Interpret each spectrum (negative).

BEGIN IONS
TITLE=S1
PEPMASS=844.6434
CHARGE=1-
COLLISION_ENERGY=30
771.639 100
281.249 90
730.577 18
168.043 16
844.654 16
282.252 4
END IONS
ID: Unassigned. Retention time: 16.6 min.

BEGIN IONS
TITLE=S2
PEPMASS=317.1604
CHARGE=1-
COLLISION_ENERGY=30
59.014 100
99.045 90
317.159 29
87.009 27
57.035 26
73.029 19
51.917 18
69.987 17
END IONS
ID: Ion formula C15H25O7-; adduct and structure open. Confidence 0.92. Retention time: 16.6 min.

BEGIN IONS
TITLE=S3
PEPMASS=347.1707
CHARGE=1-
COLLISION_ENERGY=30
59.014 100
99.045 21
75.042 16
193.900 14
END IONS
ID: Ion formula C16H27O8-; adduct and structure open. Confidence 0.94. Retention time: 16.6 min.

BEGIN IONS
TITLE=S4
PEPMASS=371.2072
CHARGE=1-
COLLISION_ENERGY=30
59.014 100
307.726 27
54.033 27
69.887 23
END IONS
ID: Ion formula C19H31O7-; adduct and structure open. Confidence 0.92. Retention time: 16.6 min.

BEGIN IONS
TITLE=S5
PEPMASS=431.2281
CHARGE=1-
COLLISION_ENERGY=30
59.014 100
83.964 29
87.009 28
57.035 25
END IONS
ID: Ion formula C21H35O9-; adduct and structure open. Confidence 0.91. Retention time: 16.6 min.

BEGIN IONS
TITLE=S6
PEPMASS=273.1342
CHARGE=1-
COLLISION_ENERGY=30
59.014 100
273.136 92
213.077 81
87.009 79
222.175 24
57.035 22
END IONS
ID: Ion formula C13H21O6-; adduct and structure open. Confidence 0.92. Retention time: 16.7 min.

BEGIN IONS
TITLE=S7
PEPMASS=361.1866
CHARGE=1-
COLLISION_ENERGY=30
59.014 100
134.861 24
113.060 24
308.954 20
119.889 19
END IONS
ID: Ion formula C17H29O8-; adduct and structure open. Confidence 0.95. Retention time: 16.6 min.

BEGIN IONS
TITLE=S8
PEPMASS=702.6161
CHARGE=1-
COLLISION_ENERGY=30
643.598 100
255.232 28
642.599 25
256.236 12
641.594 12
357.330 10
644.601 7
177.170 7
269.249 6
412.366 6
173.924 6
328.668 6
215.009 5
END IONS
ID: Not annotated. Retention time: 16.7 min.

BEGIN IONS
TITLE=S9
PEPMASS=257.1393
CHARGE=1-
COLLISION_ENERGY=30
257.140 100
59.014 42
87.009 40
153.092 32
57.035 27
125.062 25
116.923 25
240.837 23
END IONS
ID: Ion formula C13H21O5-; adduct and structure open. Confidence 0.99. Retention time: 16.7 min.

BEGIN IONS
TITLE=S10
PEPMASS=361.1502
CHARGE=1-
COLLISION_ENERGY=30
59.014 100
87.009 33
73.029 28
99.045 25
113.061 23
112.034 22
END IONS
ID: Ion formula C16H25O9-; adduct and structure open. Confidence 0.97. Retention time: 16.7 min.

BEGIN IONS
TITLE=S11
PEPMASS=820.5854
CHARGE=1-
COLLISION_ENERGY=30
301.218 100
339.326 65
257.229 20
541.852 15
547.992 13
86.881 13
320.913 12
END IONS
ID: [M-H]- of PE 42:5, C47H84NO8P. Confidence 0.94. Retention time: 16.6 min.

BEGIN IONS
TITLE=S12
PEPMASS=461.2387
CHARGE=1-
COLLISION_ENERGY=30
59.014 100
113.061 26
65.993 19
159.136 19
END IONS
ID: Ion formula C22H37O10-; adduct and structure open. Confidence 1.00. Retention time: 16.7 min.

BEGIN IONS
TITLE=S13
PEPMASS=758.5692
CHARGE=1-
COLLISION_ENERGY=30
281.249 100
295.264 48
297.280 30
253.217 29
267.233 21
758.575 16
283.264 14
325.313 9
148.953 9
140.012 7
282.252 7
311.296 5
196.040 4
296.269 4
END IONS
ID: Fragments are those of a phosphatidylethanolamine. Mass fits PE 37:1, C42H82NO8P, as [M-H]-. Only the total of carbons and double bonds is known. Retention time: 16.6 min.

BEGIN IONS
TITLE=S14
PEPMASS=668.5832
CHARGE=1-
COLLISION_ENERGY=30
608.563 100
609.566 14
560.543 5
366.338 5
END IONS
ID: Ion formula C40H78NO6-; adduct and structure open. Confidence 1.00. Retention time: 16.6 min.

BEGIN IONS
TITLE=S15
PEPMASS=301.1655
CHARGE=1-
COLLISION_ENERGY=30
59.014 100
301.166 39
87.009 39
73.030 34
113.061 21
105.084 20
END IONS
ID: Ion formula C15H25O6-; adduct and structure open. Confidence 1.00. Retention time: 16.6 min.

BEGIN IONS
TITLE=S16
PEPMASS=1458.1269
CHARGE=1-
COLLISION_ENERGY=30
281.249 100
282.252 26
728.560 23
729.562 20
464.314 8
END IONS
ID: Ion formula C82H159N2O14P2-; adduct and structure open. Another ion of the same compound would help confirm this. Confidence 0.98. Retention time: 16.6 min.

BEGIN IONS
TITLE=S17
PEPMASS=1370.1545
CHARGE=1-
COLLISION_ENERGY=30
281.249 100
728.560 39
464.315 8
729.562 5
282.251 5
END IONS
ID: No confident match or formula. Retention time: 16.7 min.

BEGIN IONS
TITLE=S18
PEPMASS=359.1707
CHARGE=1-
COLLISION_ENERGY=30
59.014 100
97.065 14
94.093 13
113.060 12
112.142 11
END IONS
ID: Ion formula C17H27O8-; adduct and structure open. Confidence 0.92. Retention time: 16.6 min.

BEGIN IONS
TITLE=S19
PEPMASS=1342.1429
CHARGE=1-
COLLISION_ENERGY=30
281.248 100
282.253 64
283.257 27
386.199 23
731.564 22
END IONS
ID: Not annotated. Retention time: 16.6 min.

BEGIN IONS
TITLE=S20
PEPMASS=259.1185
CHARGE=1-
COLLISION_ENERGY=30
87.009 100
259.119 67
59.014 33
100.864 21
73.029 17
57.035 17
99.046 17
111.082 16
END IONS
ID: Ion formula C12H19O6-; adduct and structure open. Confidence 1.00. Retention time: 16.7 min.

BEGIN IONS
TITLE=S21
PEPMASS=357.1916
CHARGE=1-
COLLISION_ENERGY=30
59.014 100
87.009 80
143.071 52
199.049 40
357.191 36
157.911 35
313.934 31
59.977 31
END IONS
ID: Ion formula C18H29O7-; adduct and structure open. Confidence 0.99. Retention time: 16.6 min.

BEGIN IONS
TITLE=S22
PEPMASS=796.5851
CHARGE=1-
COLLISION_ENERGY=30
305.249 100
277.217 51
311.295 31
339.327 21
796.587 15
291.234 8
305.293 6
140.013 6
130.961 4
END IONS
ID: Lipid: PE 40:3 (C45H84NO8P, [M-H]-). Retention time: 16.7 min.

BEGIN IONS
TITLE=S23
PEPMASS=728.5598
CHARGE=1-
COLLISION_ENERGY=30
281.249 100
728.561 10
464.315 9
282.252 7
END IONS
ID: Ion formula C41H79NO7P-; adduct and structure open. Class: Glycerophospholipids. Confidence 1.00. Retention time: 16.7 min.

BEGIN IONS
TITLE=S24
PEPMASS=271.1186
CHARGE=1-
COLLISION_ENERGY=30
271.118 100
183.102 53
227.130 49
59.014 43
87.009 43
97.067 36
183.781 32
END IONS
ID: Ion formula C13H19O6-; adduct and structure open. Confidence 0.99. Retention time: 16.6 min.

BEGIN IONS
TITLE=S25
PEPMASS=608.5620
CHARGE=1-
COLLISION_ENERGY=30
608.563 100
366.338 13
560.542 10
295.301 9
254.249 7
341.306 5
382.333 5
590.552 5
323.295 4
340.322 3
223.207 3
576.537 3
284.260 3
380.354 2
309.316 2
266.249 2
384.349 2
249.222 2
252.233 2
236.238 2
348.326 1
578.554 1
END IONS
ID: Ion formula C38H74NO4-; adduct and structure open. Confidence 1.00. Retention time: 16.6 min.

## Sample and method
Organism or sample type: Caenorhabditis elegans
MS platform: Thermo Orbitrap ID-X Tribrid
Run details: time: day 1 adult; material: whole worms (day 1 adults); method: negative mode lipidomics, C18; genotype: osm-8(dr170) ptr-23(dr180) double mutant; medium: NGM plates with OP50, 51 mM NaCl; chromatography: Reversed phase; Thermo Accucore Vanquish C18+ UHPLC (100 x 2.1mm, 1.5um)
Data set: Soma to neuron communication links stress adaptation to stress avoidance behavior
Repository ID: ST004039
